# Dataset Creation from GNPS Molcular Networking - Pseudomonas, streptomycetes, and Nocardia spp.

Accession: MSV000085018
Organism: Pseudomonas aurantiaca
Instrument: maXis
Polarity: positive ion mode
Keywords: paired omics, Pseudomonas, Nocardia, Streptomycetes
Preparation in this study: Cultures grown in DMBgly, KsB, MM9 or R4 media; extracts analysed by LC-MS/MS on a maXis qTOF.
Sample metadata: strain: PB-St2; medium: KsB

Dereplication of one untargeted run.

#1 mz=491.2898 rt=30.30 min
197.0716 6 C12H9N2O+
293.0923 10 C17H13N2O3+
305.0928 18 C18H13N2O3+
306.0979 7
329.1652 10 C22H21N2O+
347.1756 8 C22H23N2O2+
359.1760 19 C23H23N2O2+
361.1914 58 C23H25N2O2+
362.1947 17
371.1759 37
372.1800 10
375.1708 23 C23H23N2O3+
376.1754 6
391.2023 63 C24H27N2O3+
392.2056 19
403.2023 43 C25H27N2O3+ (loss of C5H12O)
404.2057 14
407.1967 33 C24H27N2O4+ (loss of C6H12)
408.2003 8
413.2592 22 C28H33N2O+ (loss of C2H6O3)
414.2641 7
441.2544 33 C29H33N2O2+ (loss of CH6O2)
442.2575 12
445.2862 24 C29H37N2O2+ (loss of CH2O2)
446.2899 8
455.2694 15 C30H35N2O2+ (loss of 2 H2O)
473.2807 100 C30H37N2O3+ (loss of H2O)
474.2837 32
-> Ion formula probably C30H39N2O4+.

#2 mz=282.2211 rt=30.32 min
134.0966 12 C9H12N+
135.0999 1
210.1281 4 C15H16N+ (loss of C5H12)
211.1357 9 C15H17N+•
212.1393 2
282.2220 100 precursor
-> Ion C20H28N+, likely [M+H]+ of C20H27N; structure open. Class: Benzene and substituted derivatives.
Candidates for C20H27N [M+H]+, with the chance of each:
  32% N-phenyl-4-(2,4,4-trimethylpentan-2-yl)aniline, CC(C)(C)CC(C)(C)c1ccc(Nc2ccccc2)cc1
  4% DBDPA, CC(C)(C)c1ccc(Nc2ccc(C(C)(C)C)cc2)cc1
  64% none of these

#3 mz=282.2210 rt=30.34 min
134.0967 13 C9H12N+
135.1002 1
210.1283 4 C15H16N+ (loss of C5H12)
211.1358 10 C15H17N+•
212.1393 2
282.2220 100 precursor
-> Ion C20H28N+, likely [M+H]+ of C20H27N; structure open. Class: Benzene and substituted derivatives.
Candidates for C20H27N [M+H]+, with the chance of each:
  32% N-phenyl-4-(2,4,4-trimethylpentan-2-yl)aniline, CC(C)(C)CC(C)(C)c1ccc(Nc2ccccc2)cc1
  4% DBDPA, CC(C)(C)c1ccc(Nc2ccc(C(C)(C)C)cc2)cc1
  64% none of these

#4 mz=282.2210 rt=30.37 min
134.0966 13 C9H12N+
135.1001 1
210.1281 4 C15H16N+ (loss of C5H12)
211.1358 10 C15H17N+•
212.1392 2
282.2220 100 precursor
-> Ion C20H28N+, likely [M+H]+ of C20H27N; structure open. Class: Benzene and substituted derivatives.
Candidates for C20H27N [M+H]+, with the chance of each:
  32% N-phenyl-4-(2,4,4-trimethylpentan-2-yl)aniline, CC(C)(C)CC(C)(C)c1ccc(Nc2ccccc2)cc1
  4% DBDPA, CC(C)(C)c1ccc(Nc2ccc(C(C)(C)C)cc2)cc1
  64% none of these

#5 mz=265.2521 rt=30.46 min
67.0542 48 C5H7+
69.0696 100 C5H9+
70.0732 13
71.0854 16 C5H11+
81.0700 56 C6H9+
82.0734 14
83.0851 69 C6H11+
85.1014 18 C6H13+
93.0699 57 C7H9+
95.0858 76 C7H11+
96.0882 16
97.0647 44 C6H9O+
97.1014 49 C7H13+
107.0859 33 C8H11+
109.1010 49 C8H13+
111.0800 13 C7H11O+
111.1164 13 C8H15+
120.0446 12
121.1004 29
125.0971 12 C8H13O+
135.1165 19 C10H15+
149.1335 20 C11H17+
163.1484 13 C12H19+
195.0940 23
208.1012 12
209.1070 27
223.1232 18
235.0846 12
-> The ion is C18H33O+. Class: Fatty Acyls.

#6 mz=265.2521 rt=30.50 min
67.0546 46 C5H7+
69.0702 92 C5H9+
71.0857 21 C5H11+
79.0541 25 C6H7+
81.0696 96 C6H9+
82.0730 11
83.0861 94 C6H11+
85.1014 20 C6H13+
93.0705 41 C7H9+
95.0857 100 C7H11+
96.0892 10
97.0653 9 C6H9O+
97.1012 52 C7H13+
107.0855 31 C8H11+
109.1012 17 C8H13+
111.0798 14 C7H11O+
111.1174 17 C8H15+
113.0956 10 C7H13O+
121.1022 46 C9H13+
123.1165 17 C9H15+
125.0958 11 C8H13O+
135.1187 30
149.1333 22 C11H17+
193.1229 19
208.0993 13
209.1058 22
247.2428 18 C18H31+ (loss of H2O)
265.2516 23 precursor
-> The ion is C18H33O+. Class: Fatty Acyls.

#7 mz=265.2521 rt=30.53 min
67.0538 31 C5H7+
69.0699 81 C5H9+
70.0734 15
71.0498 21 C4H7O+
71.0852 33 C5H11+
79.0540 34 C6H7+
81.0700 100 C6H9+
83.0852 70 C6H11+
84.0810 14
93.0710 19 C7H9+
95.0859 97 C7H11+
97.0651 16 C6H9O+
97.1015 60 C7H13+
107.0853 16 C8H11+
109.1008 36 C8H13+
111.0804 31 C7H11O+
111.1173 21 C8H15+
121.1006 26 C9H13+
135.1159 39
149.1329 14 C11H17+
193.1231 27
195.1391 10
208.1018 12
211.1709 12
224.0952 20
239.0809 19
247.2424 23 C18H31+ (loss of H2O)
265.2546 19 precursor
-> Level 4: C18H33O+.

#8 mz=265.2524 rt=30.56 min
67.0537 25 C5H7+
69.0697 75 C5H9+
71.0856 10 C5H11+
79.0541 29 C6H7+
81.0697 41 C6H9+
83.0856 100 C6H11+
84.0877 12
85.1026 13
91.0542 14 C7H7+
93.0699 30 C7H9+
95.0855 49 C7H11+
97.0656 12 C6H9O+
97.1021 39 C7H13+
107.0861 27 C8H11+
109.1007 26 C8H13+
111.0796 14
121.1025 31
123.1160 9
135.1154 37
136.1216 15
149.1334 16 C11H17+
193.1230 21
197.1538 9
205.1935 10
224.0951 12
238.0734 10
247.2420 19 C18H31+ (loss of H2O)
265.2547 13 precursor
-> The ion is C18H33O+. Class: Fatty Acyls.

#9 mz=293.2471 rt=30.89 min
81.0699 5 C6H9+
83.0131 4
93.0701 6 C7H9+
95.0857 8 C7H11+
97.0285 9 C5H5O2+
97.1011 4
107.0856 4 C8H11+
109.0651 11 C7H9O+
109.1014 4 C8H13+
111.0443 3
125.0599 10 C7H9O2+
135.1163 4
151.1116 4 C10H15O+
195.1749 7 C13H23O+ (loss of C6H10O)
205.1592 6 C14H21O+ (loss of C5H12O)
209.0714 16
211.1698 13 C13H23O2+ (loss of C6H10)
222.0781 5
223.1696 100 C14H23O2+ (loss of C5H10)
224.1727 18
225.1847 4 C14H25O2+ (loss of C5H8)
237.1854 23 C15H25O2+ (loss of C4H8)
238.1883 4
239.2006 16 C15H27O2+ (loss of C4H6)
251.2007 6 C16H27O2+ (loss of C3H6)
253.2160 4
275.2377 4
293.2479 61 precursor
-> The ion is C19H33O2+.

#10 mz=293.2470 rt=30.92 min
81.0699 7 C6H9+
83.0133 3
93.0698 7 C7H9+
95.0497 3
95.0857 5 C7H11+
97.0289 11 C5H5O2+
107.0859 7 C8H11+
109.0650 11 C7H9O+
121.1018 4
123.1166 3
125.0600 11 C7H9O2+
135.1178 3
151.1123 5 C10H15O+
195.1746 7 C13H23O+ (loss of C6H10O)
205.1591 5 C14H21O+ (loss of C5H12O)
209.0716 11
211.1702 10 C13H23O2+ (loss of C6H10)
222.0792 4
223.1698 100 C14H23O2+ (loss of C5H10)
224.1734 16
225.1845 4 C14H25O2+ (loss of C5H8)
237.1856 20 C15H25O2+ (loss of C4H8)
239.2009 14 C15H27O2+ (loss of C4H6)
251.2009 6 C16H27O2+ (loss of C3H6)
253.2164 3
275.2379 4
293.2480 54 precursor
-> The ion is C19H33O2+.

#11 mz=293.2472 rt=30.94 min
69.0699 4 C5H9+
81.0699 6 C6H9+
83.0123 4
83.0857 3
93.0701 6 C7H9+
95.0854 5 C7H11+
97.0287 10 C5H5O2+
97.0651 4
107.0861 4
109.0650 10 C7H9O+
109.1014 3
121.1019 4
125.0601 11 C7H9O2+
151.1115 5 C10H15O+
195.1749 8 C13H23O+ (loss of C6H10O)
205.1593 5 C14H21O+ (loss of C5H12O)
209.0705 5
211.1700 11 C13H23O2+ (loss of C6H10)
223.1699 100 C14H23O2+ (loss of C5H10)
224.1729 15
225.1845 4 C14H25O2+ (loss of C5H8)
237.1854 18 C15H25O2+ (loss of C4H8)
239.2010 10 C15H27O2+ (loss of C4H6)
251.2010 8 C16H27O2+ (loss of C3H6)
253.2166 3
275.2374 4
293.2481 58 precursor
-> The ion is C19H33O2+.

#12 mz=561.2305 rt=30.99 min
116.0232 11 C6H5NaO+•
117.0312 100 C6H6NaO+
118.0346 6
180.9932 16 C6H6NaO3S+
249.0662 7
263.2346 5 C16H32NaO+
339.2667 19 C22H36NaO+
340.2713 6
403.2283 56
404.2323 18
405.2278 4
497.2699 5 C28H42NaO4S+ (loss of O2S)
559.1328 5
559.2908 18
559.3422 4
559.4203 4
561.2319 14 precursor
-> Ion C28H42NaO6S2+, likely [M+Na]+ of C28H42O6S2; structure open.
Candidates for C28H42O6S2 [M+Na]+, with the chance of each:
  13% CCCCCCCCCCCCCCCC(S(=O)(=O)Oc1ccccc1)S(=O)(=O)Oc1ccccc1 (in silico)
  5% diphenyl hexadecane-1,16-disulfonate, O=S(=O)(CCCCCCCCCCCCCCCCS(=O)(=O)Oc1ccccc1)Oc1ccccc1
  82% none of these
